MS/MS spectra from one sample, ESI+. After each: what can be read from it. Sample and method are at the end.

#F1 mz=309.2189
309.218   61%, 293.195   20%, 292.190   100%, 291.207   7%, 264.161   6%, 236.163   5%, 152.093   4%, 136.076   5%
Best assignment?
Best ion formula, uncertain: C17H29N2O3+. Estimated probability 0.75. Retention 586 s.
Annotated peaks: m/z 136.076 C8H10NO+; m/z 236.163 C14H22NO2+ (loss of C3H7NO); m/z 291.207 C17H27N2O2+ (loss of H2O); m/z 292.190 C17H26NO3+ (loss of NH3); m/z 309.218 precursor

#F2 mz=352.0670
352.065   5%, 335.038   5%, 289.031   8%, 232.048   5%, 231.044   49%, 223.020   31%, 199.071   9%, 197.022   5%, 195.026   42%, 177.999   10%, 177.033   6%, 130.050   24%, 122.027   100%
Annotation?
Ion formula C11H18N3O6S2+; adduct and structure open. Class: Carboxylic acids and derivatives. Estimated probability 0.99. Retention 292 s.
Structure candidates, most likely first: NC(CCC(=O)NC(CSSCC(N)C(=O)O)C(=O)O)C(=O)O as [M+H-H2O]+, p=0.18; NC(CCC(=O)NC1CSSCC(C(=O)O)NC1=O)C(=O)O as [M+H]+, p=0.08; not listed, p=0.74
Annotated peaks: m/z 122.027 C3H8NO2S+; m/z 130.050 C5H8NO3+; m/z 177.033 C5H9N2O3S+; m/z 177.999 C5H8NO2S2+; m/z 195.026 C5H11N2O2S2+; m/z 197.022 C4H9N2O5S+; m/z 199.071 C8H11N2O4+; m/z 223.020 C6H11N2O3S2+; m/z 231.044 C8H11N2O4S+; m/z 289.031 C10H13N2O4S2+ (loss of CH5NO2); m/z 335.038 C11H15N2O6S2+ (loss of NH3); m/z 352.065 precursor

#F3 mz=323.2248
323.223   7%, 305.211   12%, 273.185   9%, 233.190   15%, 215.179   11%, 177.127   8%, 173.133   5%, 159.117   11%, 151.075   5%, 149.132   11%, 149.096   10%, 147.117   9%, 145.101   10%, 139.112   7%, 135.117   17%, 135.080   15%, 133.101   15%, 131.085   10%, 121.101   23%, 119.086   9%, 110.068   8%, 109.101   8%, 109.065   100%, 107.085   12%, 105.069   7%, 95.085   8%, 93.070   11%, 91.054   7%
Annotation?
Ion formula C19H31O4+; adduct and structure open. Estimated probability 0.95. Retention 1225 s.
Annotated peaks: m/z 91.054 C7H7+; m/z 93.070 C7H9+; m/z 95.085 C7H11+; m/z 105.069 C8H9+; m/z 107.085 C8H11+; m/z 109.065 C7H9O+; m/z 109.101 C8H13+; m/z 119.086 C9H11+; m/z 121.101 C9H13+; m/z 131.085 C10H11+; m/z 133.101 C10H13+; m/z 135.080 C9H11O+; m/z 135.117 C10H15+; m/z 139.112 C9H15O+; m/z 145.101 C11H13+; m/z 147.117 C11H15+; m/z 149.096 C10H13O+; m/z 149.132 C11H17+; m/z 151.075 C9H11O2+; m/z 159.117 C12H15+; m/z 173.133 C13H17+; m/z 177.127 C12H17O+; m/z 215.179 C16H23+; m/z 233.190 C16H25O+ (loss of C3H6O3); m/z 273.185 C18H25O2+ (loss of CH6O2); m/z 305.211 C19H29O3+ (loss of H2O); m/z 323.223 precursor

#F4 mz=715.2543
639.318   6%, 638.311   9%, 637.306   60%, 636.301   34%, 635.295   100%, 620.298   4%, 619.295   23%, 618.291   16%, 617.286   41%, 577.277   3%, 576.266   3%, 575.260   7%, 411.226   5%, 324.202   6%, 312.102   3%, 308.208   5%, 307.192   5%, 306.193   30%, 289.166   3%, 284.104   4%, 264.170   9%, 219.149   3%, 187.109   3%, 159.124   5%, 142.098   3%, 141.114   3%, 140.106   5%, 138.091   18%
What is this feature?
C30H44ClN6O10S+; most likely C30H43ClN6O10S as [M+H]+. No structure assigned. Estimated probability 0.90. Retention 698 s.
Structure candidates for C30H43ClN6O10S [M+H]+, most likely first: CC(C)CC(NC(=O)C(O)Cc1ccc(O)c(Cl)c1)C(=O)N1C(C(=O)NC2CCCN(C(=N)N)C2O)CC2C=CC(OS(=O)(=O)O)CC21 (in silico), p=0.13; CCC(C)C(NC(=O)C(O)Cc1ccc(O)c(Cl)c1)C(=O)N1C(C(=O)NC2CCCN(C(=N)N)C2O)CC2C=CC(OS(=O)(=O)O)CC21 (in silico), p=0.05; not listed, p=0.82
Annotated peaks: m/z 138.091 C8H12NO+; m/z 140.106 C8H14NO+; m/z 159.124 C6H15N4O+; m/z 264.170 C14H22N3O2+; m/z 617.286 C30H42ClN6O6+ (loss of H2O4S); m/z 619.295 C30H43N4O10+ (loss of HClN2S); m/z 635.295 C30H44ClN6O7+ (loss of SO3)

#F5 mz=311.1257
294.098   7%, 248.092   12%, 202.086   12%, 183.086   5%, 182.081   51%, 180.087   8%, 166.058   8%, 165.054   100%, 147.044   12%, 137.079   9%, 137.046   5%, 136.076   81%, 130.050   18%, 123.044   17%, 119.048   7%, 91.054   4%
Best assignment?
[M+H]+ of Glutamyltyrosine (C14H18N2O6); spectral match. NC(CCC(=O)NC(Cc1ccc(O)cc1)C(=O)O)C(=O)O. Retention 290 s.
Annotated peaks: m/z 91.054 C7H7+ benzyl/tropylium; m/z 119.048 C8H7O+; m/z 123.044 C7H7O2+; m/z 130.050 C5H8NO3+ (piece *C(=O)CCC(N)C(=O)O); m/z 136.076 C8H10NO+ tyrosine immonium; m/z 147.044 C9H7O2+; m/z 165.054 C9H9O3+ (piece *C(Cc1ccc(O)cc1)C(=O)O); m/z 182.081 C9H12NO3+ (piece *NC(Cc1ccc(O)cc1)C(=O)O); m/z 202.086 C12H12NO2+; m/z 248.092 C13H14NO4+ (loss of CH5NO2); m/z 294.098 C14H16NO6+ (loss of NH3)

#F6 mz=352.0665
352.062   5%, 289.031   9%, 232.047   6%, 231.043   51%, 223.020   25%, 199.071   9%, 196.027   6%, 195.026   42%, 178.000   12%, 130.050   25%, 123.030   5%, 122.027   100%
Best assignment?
Ion formula C11H18N3O6S2+; adduct and structure open. Estimated probability 0.99. Retention 268 s.
Structure candidates, most likely first: NC(CCC(=O)NC(CSSCC(N)C(=O)O)C(=O)O)C(=O)O as [M+H-H2O]+, p=0.18; NC(CCC(=O)NC1CSSCC(C(=O)O)NC1=O)C(=O)O as [M+H]+, p=0.08; not listed, p=0.74
Annotated peaks: m/z 122.027 C3H8NO2S+; m/z 130.050 C5H8NO3+; m/z 195.026 C5H11N2O2S2+; m/z 199.071 C8H11N2O4+; m/z 223.020 C6H11N2O3S2+; m/z 231.043 C8H11N2O4S+; m/z 289.031 C10H13N2O4S2+ (loss of CH5NO2); m/z 352.062 precursor

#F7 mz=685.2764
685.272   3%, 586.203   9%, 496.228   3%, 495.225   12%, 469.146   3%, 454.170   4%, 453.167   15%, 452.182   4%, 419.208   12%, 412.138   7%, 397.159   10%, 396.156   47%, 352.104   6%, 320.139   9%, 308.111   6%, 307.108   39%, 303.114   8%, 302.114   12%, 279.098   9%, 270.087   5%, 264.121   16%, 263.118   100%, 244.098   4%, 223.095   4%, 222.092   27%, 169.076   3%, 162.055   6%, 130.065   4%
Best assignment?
Level 4: C36H39F3N2O8 | [M+H]+. Retention 736 s.
Annotated peaks: m/z 162.055 C9H8NO2+; m/z 302.114 C18H15F3N+; m/z 352.104 C16H18NO8+; m/z 452.182 C27H25F3NO2+; m/z 495.225 C29H30F3N2O2+; m/z 685.272 precursor

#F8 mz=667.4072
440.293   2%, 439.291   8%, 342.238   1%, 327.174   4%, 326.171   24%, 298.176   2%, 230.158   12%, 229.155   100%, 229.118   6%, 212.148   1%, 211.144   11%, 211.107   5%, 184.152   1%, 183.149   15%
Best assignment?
C32H55N6O9+; most likely C32H54N6O9 as [M+H]+. No structure assigned. Estimated probability 0.94. Retention 1020 s.
Annotated peaks: m/z 183.149 C10H19N2O+; m/z 211.107 C10H15N2O3+; m/z 211.144 C11H19N2O2+; m/z 229.118 C10H17N2O4+; m/z 229.155 C11H21N2O3+; m/z 326.171 C15H24N3O5+

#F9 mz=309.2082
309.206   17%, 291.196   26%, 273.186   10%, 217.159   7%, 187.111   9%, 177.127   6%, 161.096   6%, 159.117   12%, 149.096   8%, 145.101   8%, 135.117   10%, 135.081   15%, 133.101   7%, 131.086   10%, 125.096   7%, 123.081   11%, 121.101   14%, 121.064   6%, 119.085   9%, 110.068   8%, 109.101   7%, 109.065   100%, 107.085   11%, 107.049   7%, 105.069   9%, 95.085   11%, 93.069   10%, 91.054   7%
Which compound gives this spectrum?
Ion formula C18H29O4+; adduct and structure open. Estimated probability 0.98. Retention 1127 s.
Annotated peaks: m/z 91.054 C7H7+; m/z 93.069 C7H9+; m/z 95.085 C7H11+; m/z 105.069 C8H9+; m/z 107.049 C7H7O+; m/z 107.085 C8H11+; m/z 109.065 C7H9O+; m/z 109.101 C8H13+; m/z 119.085 C9H11+; m/z 121.064 C8H9O+; m/z 121.101 C9H13+; m/z 123.081 C8H11O+; m/z 125.096 C8H13O+; m/z 131.086 C10H11+; m/z 133.101 C10H13+; m/z 135.081 C9H11O+; m/z 135.117 C10H15+; m/z 145.101 C11H13+; m/z 149.096 C10H13O+; m/z 159.117 C12H15+; m/z 161.096 C11H13O+; m/z 177.127 C12H17O+; m/z 217.159 C15H21O+ (loss of C3H8O3); m/z 291.196 C18H27O3+ (loss of H2O); m/z 309.206 precursor

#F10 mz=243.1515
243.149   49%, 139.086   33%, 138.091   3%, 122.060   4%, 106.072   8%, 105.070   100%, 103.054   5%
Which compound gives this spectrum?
Ion formula C15H19N2O+; adduct and structure open. Estimated probability 1.00. Retention 902 s.
Annotated peaks: m/z 103.054 C8H7+; m/z 105.070 C8H9+; m/z 139.086 C7H11N2O+; m/z 243.149 precursor

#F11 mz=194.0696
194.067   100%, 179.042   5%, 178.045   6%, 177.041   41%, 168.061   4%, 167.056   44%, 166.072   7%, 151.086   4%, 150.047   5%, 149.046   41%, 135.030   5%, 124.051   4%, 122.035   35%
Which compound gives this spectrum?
C7H8N5O2+; most likely C7H7N5O2 as [M+H]+. No structure assigned. Estimated probability 0.97. Retention 314 s.
Structure candidates for C7H7N5O2 [M+H]+, most likely first: 6-(hydroxymethyl)-2-imino-1H-pteridin-4-ol, N=c1nc(O)c2nc(CO)cnc2[nH]1, p=0.30; 2-amino-3-methyl-5H-pteridine-4,6-dione, Cn1c(N)nc2ncc(=O)[nH]c2c1=O, p=0.08; 2-amino-7-methyl-3,5-dihydropteridine-4,6-dione, Cc1nc2[nH]c(=N)nc(O)c2[nH]c1=O, p=0.05; 2-amino-3-methyl-8H-pteridine-4,7-dione, Cn1c(N)nc2[nH]c(=O)cnc2c1=O, p=0.03; not listed, p=0.54
Annotated peaks: m/z 122.035 C5H4N3O+ (loss of C2H4N2O); m/z 124.051 C5H6N3O+ (loss of C2H2N2O); m/z 135.030 C5H3N4O+ (loss of C2H5NO); m/z 149.046 C6H5N4O+ (loss of CH3NO); m/z 166.072 C6H8N5O+ (loss of CO); m/z 167.056 C6H7N4O2+ (loss of HCN); m/z 177.041 C7H5N4O2+ (loss of NH3); m/z 194.067 precursor

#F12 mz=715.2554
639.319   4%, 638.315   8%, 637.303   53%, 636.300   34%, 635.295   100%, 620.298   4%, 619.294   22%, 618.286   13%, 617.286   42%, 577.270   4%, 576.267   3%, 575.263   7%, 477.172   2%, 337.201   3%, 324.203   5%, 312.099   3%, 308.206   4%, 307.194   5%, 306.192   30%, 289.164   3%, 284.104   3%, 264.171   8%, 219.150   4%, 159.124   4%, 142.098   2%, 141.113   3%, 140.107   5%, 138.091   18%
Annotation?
C30H44ClN6O10S+; most likely C30H43ClN6O10S as [M+H]+. No structure assigned. Estimated probability 0.90. Retention 720 s.
Structure candidates for C30H43ClN6O10S [M+H]+, most likely first: CC(C)CC(NC(=O)C(O)Cc1ccc(O)c(Cl)c1)C(=O)N1C(C(=O)NC2CCCN(C(=N)N)C2O)CC2C=CC(OS(=O)(=O)O)CC21 (in silico), p=0.13; CCC(C)C(NC(=O)C(O)Cc1ccc(O)c(Cl)c1)C(=O)N1C(C(=O)NC2CCCN(C(=N)N)C2O)CC2C=CC(OS(=O)(=O)O)CC21 (in silico), p=0.05; not listed, p=0.82
Annotated peaks: m/z 138.091 C8H12NO+; m/z 140.107 C8H14NO+; m/z 159.124 C6H15N4O+; m/z 617.286 C30H42ClN6O6+ (loss of H2O4S); m/z 635.295 C30H44ClN6O7+ (loss of SO3)

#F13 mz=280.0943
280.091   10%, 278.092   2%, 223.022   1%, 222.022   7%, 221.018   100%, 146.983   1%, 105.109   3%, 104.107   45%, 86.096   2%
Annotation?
Best structure, with high confidence: Glycero-3-phosphocholine, C[N+](C)(C)CCOP(=O)([O-])OCC(O)CO (C8H20NO6P, [M+Na]+). Estimated probability 0.97. Retention 139 s.
Structure candidates for C8H20NO6P [M+Na]+, most likely first: Glycero-3-phosphocholine, C[N+](C)(C)CCOP(=O)([O-])OCC(O)CO, p=0.97; not listed, p=0.03
Annotated peaks: m/z 104.107 C5H14NO+ choline; m/z 221.018 C5H11NaO6P+ (piece *CCOP(=O)([O-])OCC(O)CO); m/z 280.091 precursor

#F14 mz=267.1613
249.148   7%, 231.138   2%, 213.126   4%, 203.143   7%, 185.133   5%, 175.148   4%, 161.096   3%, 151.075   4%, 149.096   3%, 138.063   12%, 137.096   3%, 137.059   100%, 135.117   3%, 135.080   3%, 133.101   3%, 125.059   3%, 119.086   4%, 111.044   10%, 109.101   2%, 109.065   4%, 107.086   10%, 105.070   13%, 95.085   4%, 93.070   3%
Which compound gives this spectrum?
Ion formula C15H23O4+; adduct and structure open. Estimated probability 1.00. Retention 1165 s.
Annotated peaks: m/z 105.070 C8H9+; m/z 107.086 C8H11+; m/z 109.065 C7H9O+; m/z 111.044 C6H7O2+; m/z 137.059 C8H9O2+; m/z 175.148 C13H19+ (loss of C2H4O4); m/z 185.133 C14H17+ (loss of CH6O4); m/z 203.143 C14H19O+ (loss of CH2O2 + H2O); m/z 249.148 C15H21O3+ (loss of H2O)

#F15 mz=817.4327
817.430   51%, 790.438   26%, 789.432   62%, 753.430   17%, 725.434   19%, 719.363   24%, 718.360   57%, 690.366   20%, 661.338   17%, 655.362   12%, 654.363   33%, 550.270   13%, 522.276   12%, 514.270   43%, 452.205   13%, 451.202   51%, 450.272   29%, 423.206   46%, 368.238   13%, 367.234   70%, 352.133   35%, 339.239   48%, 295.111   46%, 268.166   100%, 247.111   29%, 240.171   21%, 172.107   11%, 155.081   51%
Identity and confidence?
C39H61N8O9S+; most likely C39H60N8O9S as [M+H]+. No structure assigned. Class: Carboxylic acids and derivatives. Estimated probability 0.96. Retention 1123 s.
Annotated peaks: m/z 155.081 C7H11N2O2+; m/z 172.107 C7H14N3O2+; m/z 240.171 C12H22N3O2+; m/z 268.166 C13H22N3O3+; m/z 339.239 C17H31N4O3+; m/z 550.270 C26H40N5O6S+; m/z 718.360 C34H52N7O8S+ (loss of C5H9NO); m/z 789.432 C38H61N8O8S+ (loss of CO); m/z 817.430 precursor

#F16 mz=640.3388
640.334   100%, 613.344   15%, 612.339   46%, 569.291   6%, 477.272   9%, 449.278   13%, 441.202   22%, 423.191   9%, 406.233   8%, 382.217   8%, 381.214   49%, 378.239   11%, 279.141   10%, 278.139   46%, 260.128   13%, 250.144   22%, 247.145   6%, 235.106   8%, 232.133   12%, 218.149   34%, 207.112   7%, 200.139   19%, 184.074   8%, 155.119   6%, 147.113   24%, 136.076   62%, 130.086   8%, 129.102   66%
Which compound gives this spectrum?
C33H46N5O8+; most likely C33H45N5O8 as [M+H]+. No structure assigned. Estimated probability 1.00. Retention 651 s.
Structure candidates for C33H45N5O8 [M+H]+, most likely first: CC(C)CC1OC(=O)C(CCCCN)NC(=O)C(C)NC(=O)C(Cc2ccc(O)cc2)NC(=O)C(Cc2ccc(O)cc2)NC1=O (in silico), p=0.23; not listed, p=0.77
Annotated peaks: m/z 129.102 C6H13N2O+; m/z 130.086 C6H12NO2+; m/z 136.076 C8H10NO+; m/z 147.113 C6H15N2O2+; m/z 200.139 C9H18N3O2+; m/z 207.112 C11H15N2O2+; m/z 218.149 C9H20N3O3+; m/z 232.133 C14H18NO2+; m/z 247.145 C14H19N2O2+; m/z 250.144 C14H20NO3+; m/z 260.128 C15H18NO3+; m/z 378.239 C20H32N3O4+; m/z 381.214 C18H29N4O5+; m/z 406.233 C21H32N3O5+; m/z 423.191 C24H27N2O5+; m/z 441.202 C24H29N2O6+; m/z 612.339 C32H46N5O7+ (loss of CO); m/z 640.334 precursor

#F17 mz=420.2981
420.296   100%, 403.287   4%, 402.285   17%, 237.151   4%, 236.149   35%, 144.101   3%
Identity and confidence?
Formula C21H41NO7 ([M+H]+), rings plus double bonds: 2. No structure assigned. Retention 965 s.
Annotated peaks: m/z 144.101 C7H14NO2+; m/z 236.149 C10H22NO5+; m/z 402.285 C21H40NO6+ (loss of H2O); m/z 420.296 precursor

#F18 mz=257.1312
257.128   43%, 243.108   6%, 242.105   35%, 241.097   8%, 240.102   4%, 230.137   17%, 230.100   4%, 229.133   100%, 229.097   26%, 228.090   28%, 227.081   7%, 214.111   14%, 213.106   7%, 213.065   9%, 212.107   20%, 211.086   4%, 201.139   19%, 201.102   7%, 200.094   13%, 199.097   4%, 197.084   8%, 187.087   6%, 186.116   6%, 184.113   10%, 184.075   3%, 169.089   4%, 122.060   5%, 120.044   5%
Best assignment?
Ion formula C15H17N2O2+; adduct and structure open. Estimated probability 1.00. Retention 1028 s.
Annotated peaks: m/z 120.044 C7H6NO+; m/z 122.060 C7H8NO+; m/z 184.113 C13H14N+ (loss of C2H3NO2); m/z 187.087 C11H11N2O+ (loss of C4H6O); m/z 200.094 C12H12N2O+•; m/z 201.102 C12H13N2O+ (loss of C3H4O); m/z 201.139 C13H17N2+ (loss of C2O2); m/z 212.107 C14H14NO+ (loss of CH3NO); m/z 213.065 C12H9N2O2+ (loss of C3H8); m/z 227.081 C13H11N2O2+ (loss of C2H6); m/z 228.090 C13H12N2O2+•; m/z 229.097 C13H13N2O2+ (loss of C2H4); m/z 229.133 C14H17N2O+ (loss of CO); m/z 241.097 C14H13N2O2+ (loss of CH4); m/z 242.105 C14H14N2O2+•; m/z 257.128 precursor

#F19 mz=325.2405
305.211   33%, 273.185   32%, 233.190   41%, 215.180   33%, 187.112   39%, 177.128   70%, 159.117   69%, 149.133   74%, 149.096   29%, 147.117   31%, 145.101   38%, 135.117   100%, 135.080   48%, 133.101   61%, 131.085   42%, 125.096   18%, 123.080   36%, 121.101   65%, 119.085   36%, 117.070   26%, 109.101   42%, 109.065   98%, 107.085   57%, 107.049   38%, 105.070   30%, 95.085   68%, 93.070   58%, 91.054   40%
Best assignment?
Best ion formula, uncertain: C19H33O4+. Estimated probability 0.80. Retention 1236 s.
Annotated peaks: m/z 91.054 C7H7+; m/z 93.070 C7H9+; m/z 95.085 C7H11+; m/z 105.070 C8H9+; m/z 107.049 C7H7O+; m/z 107.085 C8H11+; m/z 109.065 C7H9O+; m/z 109.101 C8H13+; m/z 117.070 C9H9+; m/z 119.085 C9H11+; m/z 121.101 C9H13+; m/z 123.080 C8H11O+; m/z 125.096 C8H13O+; m/z 131.085 C10H11+; m/z 133.101 C10H13+; m/z 135.080 C9H11O+; m/z 135.117 C10H15+; m/z 145.101 C11H13+; m/z 147.117 C11H15+; m/z 149.096 C10H13O+; m/z 149.133 C11H17+; m/z 159.117 C12H15+; m/z 177.128 C12H17O+; m/z 215.180 C16H23+; m/z 233.190 C16H25O+ (loss of C3H8O3); m/z 273.185 C18H25O2+ (loss of CH8O2)

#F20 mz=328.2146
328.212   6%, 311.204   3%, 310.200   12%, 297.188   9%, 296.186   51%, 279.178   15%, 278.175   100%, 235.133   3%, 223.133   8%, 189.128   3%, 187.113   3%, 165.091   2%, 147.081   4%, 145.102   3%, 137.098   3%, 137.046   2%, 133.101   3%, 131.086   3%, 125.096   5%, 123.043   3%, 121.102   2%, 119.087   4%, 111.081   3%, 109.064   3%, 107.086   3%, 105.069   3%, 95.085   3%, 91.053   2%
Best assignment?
Level 4: C17H30NO5+. Retention 1036 s.
Annotated peaks: m/z 125.096 C8H13O+; m/z 147.081 C10H11O+; m/z 223.133 C13H19O3+; m/z 278.175 C16H24NO3+ (loss of CH6O2); m/z 296.186 C16H26NO4+ (loss of CH4O); m/z 310.200 C17H28NO4+ (loss of H2O); m/z 328.212 precursor

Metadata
Source given for the study: freshwater phytoplankton environmental sample
Mass spectrometer: impact
Material: plankton net biomass from pond surface water
Extract: 75% methanol in water
Method: C18 reversed-phase, ESI positive, Bruker Impact HD QTOF
Setting: eutrophic fishpond
Title: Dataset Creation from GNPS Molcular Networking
